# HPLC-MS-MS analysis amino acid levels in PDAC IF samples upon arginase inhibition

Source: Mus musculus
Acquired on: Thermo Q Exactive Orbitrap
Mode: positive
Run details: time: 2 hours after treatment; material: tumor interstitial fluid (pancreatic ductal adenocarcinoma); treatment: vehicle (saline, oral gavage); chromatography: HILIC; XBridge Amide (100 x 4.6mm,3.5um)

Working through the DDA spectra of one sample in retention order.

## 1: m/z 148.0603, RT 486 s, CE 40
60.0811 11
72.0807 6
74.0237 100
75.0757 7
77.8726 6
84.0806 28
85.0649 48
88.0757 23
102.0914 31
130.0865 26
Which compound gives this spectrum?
Ion C5H10NO4+, likely [M+H]+ of C5H9NO4; structure open. Class: Carboxylic acids and derivatives.
Annotated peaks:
  60.0811 = C3H10N+ (C2O4 lost)
  74.0237 = C2H4NO2+ (C3H6O2 lost)
Structure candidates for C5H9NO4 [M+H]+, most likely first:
  threo-beta-Methylaspartic acid, CC(C(=O)O)C(N)C(=O)O 37%
  2-amino-4-hydroxy-3-oxopentanoic acid, CC(O)C(=O)C(N)C(=O)O 9%
  5-Hydroxy-4-oxo-norvaline, NC(CC(=O)CO)C(=O)O 8%
  glutamic acid, NC(CCC(=O)O)C(=O)O 5%
  not listed 41%

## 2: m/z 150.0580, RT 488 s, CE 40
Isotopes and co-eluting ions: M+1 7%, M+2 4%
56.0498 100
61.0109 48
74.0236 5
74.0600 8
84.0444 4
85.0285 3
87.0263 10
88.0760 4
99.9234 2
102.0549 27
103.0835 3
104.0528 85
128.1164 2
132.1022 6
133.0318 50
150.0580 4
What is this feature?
C5H11NO2S, seen as [M+H]+. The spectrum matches Methionine, CSCCC(N)C(=O)O (MSI level 2).
Annotated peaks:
  56.0498 = C3H6N+ (C2H6O2S lost)
  61.0109 = C2H5S+ (C3H7NO2 lost)
  74.0236 = C2H4NO2+ (C3H8S lost)
  74.0600 = C3H8NO+ (C2H4OS lost)
  84.0444 = C4H6NO+ (CH6OS lost)
  85.0285 = C4H5O2+ (CH7NS lost)
  87.0263 = C4H7S+ (CH5NO2 lost)
  102.0549 = C4H8NO2+ (CH4S lost)
  104.0528 = C4H10NS+ (CH2O2 lost)
  133.0318 = C5H9O2S+ (NH3 lost)
  150.0580 = precursor

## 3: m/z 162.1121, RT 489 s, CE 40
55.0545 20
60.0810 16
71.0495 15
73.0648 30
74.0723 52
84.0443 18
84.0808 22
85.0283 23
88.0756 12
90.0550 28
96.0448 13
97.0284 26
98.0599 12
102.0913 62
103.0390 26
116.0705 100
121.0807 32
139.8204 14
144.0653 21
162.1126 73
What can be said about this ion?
Composition C7H16NO3+; not identified further.
Annotated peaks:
  55.0545 = C4H7+
  60.0810 = C3H10N+
  71.0495 = C4H7O+ (C3H9NO2 lost)
  73.0648 = C4H9O+ (C3H7NO2 lost)
  84.0443 = C4H6NO+ (C3H10O2 lost)
  84.0808 = C5H10N+ (C2H6O3 lost)
  85.0283 = C4H5O2+ (C3H11NO lost)
  88.0756 = C4H10NO+ (C3H6O2 lost)
  90.0550 = C3H8NO2+ (C4H8O lost)
  96.0448 = C5H6NO+ (C2H10O2 lost)
  98.0599 = C5H8NO+ (C2H8O2 lost)
  102.0913 = C5H12NO+ (C2H4O2 lost)
  103.0390 = C4H7O3+ (C3H9N lost)
  116.0705 = C5H10NO2+ (C2H6O lost)
  162.1126 = precursor
Structure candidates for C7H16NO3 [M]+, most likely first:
  Carnitine, C[N+](C)(C)CC(O)CC(=O)O 26%
  (2-hydroxy-3-methoxy-3-oxopropyl)-trimethylazanium, COC(=O)C(O)C[N+](C)(C)C 6%
  CC(=O)OC(O)C[N+](C)(C)C (in silico) 4%
  not listed 64%

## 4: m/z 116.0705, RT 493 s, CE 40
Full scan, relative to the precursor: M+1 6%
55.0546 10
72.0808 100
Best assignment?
Composition C5H10NO2+; not identified further.
Annotated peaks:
  55.0546 = C4H7+ (CH3NO2 lost)
  72.0808 = C4H10N+ (CO2 lost)

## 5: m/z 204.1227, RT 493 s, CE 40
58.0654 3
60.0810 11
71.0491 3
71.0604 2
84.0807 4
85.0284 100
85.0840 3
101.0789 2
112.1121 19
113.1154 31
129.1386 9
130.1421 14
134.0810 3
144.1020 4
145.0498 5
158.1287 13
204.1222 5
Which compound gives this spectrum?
Composition C9H18NO4+; not identified further.
Annotated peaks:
  60.0810 = C3H10N+
  84.0807 = C5H10N+
  85.0284 = C4H5O2+
  112.1121 = C7H14N+ (C2H4O4 lost)
  145.0498 = C6H9O4+ (C3H9N lost)
  204.1222 = precursor

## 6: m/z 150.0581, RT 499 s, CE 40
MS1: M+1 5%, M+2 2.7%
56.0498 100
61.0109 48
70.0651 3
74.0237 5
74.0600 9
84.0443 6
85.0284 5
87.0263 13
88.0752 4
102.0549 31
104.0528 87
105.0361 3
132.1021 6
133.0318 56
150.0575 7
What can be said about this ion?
Level 2: Methionine | C5H11NO2S | [M+H]+ | CSCCC(N)C(=O)O.
Annotated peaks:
  56.0498 = C3H6N+ (C2H6O2S lost)
  61.0109 = C2H5S+ (C3H7NO2 lost)
  74.0237 = C2H4NO2+ (C3H8S lost)
  74.0600 = C3H8NO+ (C2H4OS lost)
  84.0443 = C4H6NO+ (CH6OS lost)
  85.0284 = C4H5O2+ (CH7NS lost)
  87.0263 = C4H7S+ (CH5NO2 lost)
  102.0549 = C4H8NO2+ (CH4S lost)
  104.0528 = C4H10NS+ (CH2O2 lost)
  105.0361 = C4H9OS+ (CH3NO lost)
  133.0318 = C5H9O2S+ (NH3 lost)
  150.0575 = precursor

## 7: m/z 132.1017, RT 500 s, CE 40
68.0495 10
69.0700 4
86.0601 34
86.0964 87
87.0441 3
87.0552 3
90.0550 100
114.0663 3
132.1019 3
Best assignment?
Ion C6H14NO2+, likely [M+H]+ of C6H13NO2; structure open.
Annotated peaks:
  68.0495 = C4H6N+ (C2H8O2 lost)
  86.0601 = C4H8NO+ (C2H6O lost)
  86.0964 = C5H12N+ (CH2O2 lost)
  90.0550 = C3H8NO2+ (C3H6 lost)
  132.1019 = precursor
Structure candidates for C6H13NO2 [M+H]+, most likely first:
  Leucine, CC(C)CC(N)C(=O)O 27%
  Isoleucine, CCC(C)C(N)C(=O)O 6%
  not listed 67%

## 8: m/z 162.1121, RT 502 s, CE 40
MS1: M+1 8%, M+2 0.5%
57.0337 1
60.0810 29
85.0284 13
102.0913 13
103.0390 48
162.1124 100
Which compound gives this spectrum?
Composition C7H16NO3+; not identified further.
Annotated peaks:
  60.0810 = C3H10N+
  85.0284 = C4H5O2+ (C3H11NO lost)
  102.0913 = C5H12NO+ (C2H4O2 lost)
  103.0390 = C4H7O3+ (C3H9N lost)
  162.1124 = precursor

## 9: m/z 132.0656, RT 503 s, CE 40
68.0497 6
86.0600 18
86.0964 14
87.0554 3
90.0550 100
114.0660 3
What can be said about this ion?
Ion C5H10NO3+, likely [M+H]+ of C5H9NO3; structure open. Class: Carboxylic acids and derivatives.
Annotated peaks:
  68.0497 = C4H6N+ (CH2O2 + H2O lost)
  86.0600 = C4H8NO+ (CH2O2 lost)
  90.0550 = C3H8NO2+ (C2H2O lost)
Structure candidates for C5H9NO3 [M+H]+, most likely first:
  N-acetylalanine, CC(=O)NC(C)C(=O)O 28%
  not listed 72%

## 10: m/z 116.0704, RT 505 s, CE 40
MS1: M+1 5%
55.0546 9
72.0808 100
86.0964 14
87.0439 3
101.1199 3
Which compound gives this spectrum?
Composition C5H10NO2+; not identified further.
Annotated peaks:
  55.0546 = C4H7+ (CH3NO2 lost)
  72.0808 = C4H10N+ (CO2 lost)

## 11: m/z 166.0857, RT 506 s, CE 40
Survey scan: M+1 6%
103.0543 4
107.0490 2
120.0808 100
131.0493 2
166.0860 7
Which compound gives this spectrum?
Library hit: Phenylalanine; C9H11NO2; [M+H]+; NC(Cc1ccccc1)C(=O)O.
Annotated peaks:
  103.0543 = C8H7+ (CH5NO2 lost)
  107.0490 = C7H7O+ (C2H5NO lost)
  120.0808 = C8H10N+ (CH2O2 lost)
  131.0493 = C9H7O+ (H2O + NH3 lost)
  166.0860 = precursor

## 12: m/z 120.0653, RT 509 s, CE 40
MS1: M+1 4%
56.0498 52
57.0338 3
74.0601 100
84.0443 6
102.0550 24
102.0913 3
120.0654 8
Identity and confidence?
Ion C4H10NO3+, likely [M+H]+ of C4H9NO3; structure open. Class: Carboxylic acids and derivatives.
Annotated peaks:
  56.0498 = C3H6N+ (CH2O2 + H2O lost)
  74.0601 = C3H8NO+ (CH2O2 lost)
  84.0443 = C4H6NO+ (2 H2O lost)
  102.0550 = C4H8NO2+ (H2O lost)
  120.0654 = precursor
Structure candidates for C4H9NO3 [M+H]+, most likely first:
  threonine, CC(O)C(N)C(=O)O 16%
  not listed 84%

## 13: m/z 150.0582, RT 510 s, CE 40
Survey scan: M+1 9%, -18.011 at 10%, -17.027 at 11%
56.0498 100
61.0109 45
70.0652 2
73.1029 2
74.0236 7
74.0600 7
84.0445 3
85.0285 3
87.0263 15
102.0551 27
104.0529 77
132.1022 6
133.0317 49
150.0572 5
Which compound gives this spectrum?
[M+H]+, C5H11NO2S, CSCCC(N)C(=O)O, Methionine [level 2].
Annotated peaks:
  56.0498 = C3H6N+ (C2H6O2S lost)
  61.0109 = C2H5S+ (C3H7NO2 lost)
  74.0236 = C2H4NO2+ (C3H8S lost)
  74.0600 = C3H8NO+ (C2H4OS lost)
  84.0445 = C4H6NO+ (CH6OS lost)
  85.0285 = C4H5O2+ (CH7NS lost)
  87.0263 = C4H7S+ (CH5NO2 lost)
  102.0551 = C4H8NO2+ (CH4S lost)
  104.0529 = C4H10NS+ (CH2O2 lost)
  133.0317 = C5H9O2S+ (NH3 lost)
  150.0572 = precursor

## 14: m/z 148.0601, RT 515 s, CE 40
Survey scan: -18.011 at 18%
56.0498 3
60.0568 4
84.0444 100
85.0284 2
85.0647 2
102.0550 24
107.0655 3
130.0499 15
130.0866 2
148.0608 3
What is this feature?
C5H9NO4, seen as [M+H]+. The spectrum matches glutamic acid, NC(CCC(=O)O)C(=O)O (MSI level 2).
Annotated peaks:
  56.0498 = C3H6N+ (C2H4O4 lost)
  84.0444 = C4H6NO+ (CH2O2 + H2O lost)
  85.0284 = C4H5O2+ (CH5NO2 lost)
  102.0550 = C4H8NO2+ (CH2O2 lost)
  130.0499 = C5H8NO3+ (H2O lost)
  148.0608 = precursor

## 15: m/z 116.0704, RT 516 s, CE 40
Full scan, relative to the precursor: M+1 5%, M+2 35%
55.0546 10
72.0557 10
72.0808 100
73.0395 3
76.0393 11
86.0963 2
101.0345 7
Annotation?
Composition C5H10NO2+; not identified further.
Annotated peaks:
  55.0546 = C4H7+ (CH3NO2 lost)
  72.0808 = C4H10N+ (CO2 lost)
  76.0393 = C2H6NO2+ (C3H4 lost)

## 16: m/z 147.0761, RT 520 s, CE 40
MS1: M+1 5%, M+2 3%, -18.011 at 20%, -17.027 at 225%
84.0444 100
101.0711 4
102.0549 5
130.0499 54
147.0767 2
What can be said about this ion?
C5H10N2O3, seen as [M+H]+; assigned to Glutamine, NC(=O)CCC(N)C(=O)O. Class: Carboxylic acids and derivatives.
Annotated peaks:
  84.0444 = C4H6NO+ (CH5NO2 lost)
  101.0711 = C4H9N2O+ (CH2O2 lost)
  102.0549 = C4H8NO2+ (CH3NO lost)
  130.0499 = C5H8NO3+ (NH3 lost)
  147.0767 = precursor
Structure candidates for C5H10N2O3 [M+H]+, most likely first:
  Glutamine, NC(=O)CCC(N)C(=O)O 91%
  not listed 9%

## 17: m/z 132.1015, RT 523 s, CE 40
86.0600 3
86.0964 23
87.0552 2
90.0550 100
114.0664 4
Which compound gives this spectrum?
Ion C6H14NO2+, likely [M+H]+ of C6H13NO2; structure open. Class: Carboxylic acids and derivatives.
Annotated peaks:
  86.0964 = C5H12N+ (CH2O2 lost)
  90.0550 = C3H8NO2+ (C3H6 lost)
Structure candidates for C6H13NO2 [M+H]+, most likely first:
  2-(propan-2-ylamino)propanoic acid, CC(C)NC(C)C(=O)O 5%
  Leucine, CC(C)CC(N)C(=O)O 5%
  not listed 90%

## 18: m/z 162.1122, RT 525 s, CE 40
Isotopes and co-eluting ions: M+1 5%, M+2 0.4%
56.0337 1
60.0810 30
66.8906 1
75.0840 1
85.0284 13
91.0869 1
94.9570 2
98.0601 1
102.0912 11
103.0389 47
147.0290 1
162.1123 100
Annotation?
Composition C7H16NO3+; not identified further.
Annotated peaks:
  60.0810 = C3H10N+
  85.0284 = C4H5O2+ (C3H11NO lost)
  102.0912 = C5H12NO+ (C2H4O2 lost)
  103.0389 = C4H7O3+ (C3H9N lost)
  162.1123 = precursor

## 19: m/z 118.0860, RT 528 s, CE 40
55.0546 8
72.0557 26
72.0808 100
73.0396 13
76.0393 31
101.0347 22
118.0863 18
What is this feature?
Composition C5H12NO2+; not identified further.
Annotated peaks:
  55.0546 = C4H7+ (CH5NO2 lost)
  72.0808 = C4H10N+ (CH2O2 lost)
  76.0393 = C2H6NO2+ (C3H6 lost)
  118.0863 = precursor

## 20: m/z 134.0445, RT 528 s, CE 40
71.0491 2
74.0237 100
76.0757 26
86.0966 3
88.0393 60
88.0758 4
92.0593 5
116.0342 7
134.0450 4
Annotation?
Putatively Aspartic acid (C4H7NO4, [M+H]+): O=C(O)C(N)CC(=O)O.
Annotated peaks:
  74.0237 = C2H4NO2+ (C2H4O2 lost)
  88.0393 = C3H6NO2+ (CH2O2 lost)
  116.0342 = C4H6NO3+ (H2O lost)
  134.0450 = precursor

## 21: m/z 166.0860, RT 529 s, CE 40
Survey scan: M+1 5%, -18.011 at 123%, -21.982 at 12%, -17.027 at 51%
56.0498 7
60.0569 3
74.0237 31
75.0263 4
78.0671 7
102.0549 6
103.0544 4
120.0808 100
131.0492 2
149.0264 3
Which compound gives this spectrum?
Composition C9H12NO2+; not identified further. Class: Carboxylic acids and derivatives.
Annotated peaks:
  56.0498 = C3H6N+
  74.0237 = C2H4NO2+ (C7H8 lost)
  102.0549 = C4H8NO2+ (C5H4 lost)
  103.0544 = C8H7+ (CH5NO2 lost)
  120.0808 = C8H10N+ (CH2O2 lost)

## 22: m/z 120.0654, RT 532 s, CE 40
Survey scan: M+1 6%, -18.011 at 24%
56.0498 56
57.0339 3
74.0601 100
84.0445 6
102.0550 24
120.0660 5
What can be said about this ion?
Ion C4H10NO3+, likely [M+H]+ of C4H9NO3; structure open. Class: Carboxylic acids and derivatives.
Annotated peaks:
  56.0498 = C3H6N+ (CH2O2 + H2O lost)
  74.0601 = C3H8NO+ (CH2O2 lost)
  84.0445 = C4H6NO+ (2 H2O lost)
  102.0550 = C4H8NO2+ (H2O lost)
  120.0660 = precursor
Structure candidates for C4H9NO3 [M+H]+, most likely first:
  threonine, CC(O)C(N)C(=O)O 16%
  not listed 84%

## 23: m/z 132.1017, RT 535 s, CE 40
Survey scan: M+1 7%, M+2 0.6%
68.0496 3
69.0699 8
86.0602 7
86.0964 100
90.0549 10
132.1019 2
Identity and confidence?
Ion C6H14NO2+, likely [M+H]+ of C6H13NO2; structure open. Class: Carboxylic acids and derivatives.
Annotated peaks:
  69.0699 = C5H9+ (CH5NO2 lost)
  86.0602 = C4H8NO+ (C2H6O lost)
  86.0964 = C5H12N+ (CH2O2 lost)
  90.0549 = C3H8NO2+ (C3H6 lost)
  132.1019 = precursor
Structure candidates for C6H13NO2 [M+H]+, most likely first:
  Leucine, CC(C)CC(N)C(=O)O 30%
  Isoleucine, CCC(C)C(N)C(=O)O 6%
  not listed 64%

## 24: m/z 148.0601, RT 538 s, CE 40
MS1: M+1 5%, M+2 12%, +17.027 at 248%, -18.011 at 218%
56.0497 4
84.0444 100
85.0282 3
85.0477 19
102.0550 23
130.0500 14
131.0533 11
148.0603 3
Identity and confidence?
Putatively glutamic acid (C5H9NO4, [M+H]+): NC(CCC(=O)O)C(=O)O.
Annotated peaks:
  56.0497 = C3H6N+ (C2H4O4 lost)
  84.0444 = C4H6NO+ (CH2O2 + H2O lost)
  85.0282 = C4H5O2+ (CH5NO2 lost)
  102.0550 = C4H8NO2+ (CH2O2 lost)
  130.0500 = C5H8NO3+ (H2O lost)
  148.0603 = precursor

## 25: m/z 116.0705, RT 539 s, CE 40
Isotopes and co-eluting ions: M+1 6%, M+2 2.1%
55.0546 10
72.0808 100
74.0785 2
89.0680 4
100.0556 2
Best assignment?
Composition C5H10NO2+; not identified further.
Annotated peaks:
  55.0546 = C4H7+ (CH3NO2 lost)
  72.0808 = C4H10N+ (CO2 lost)
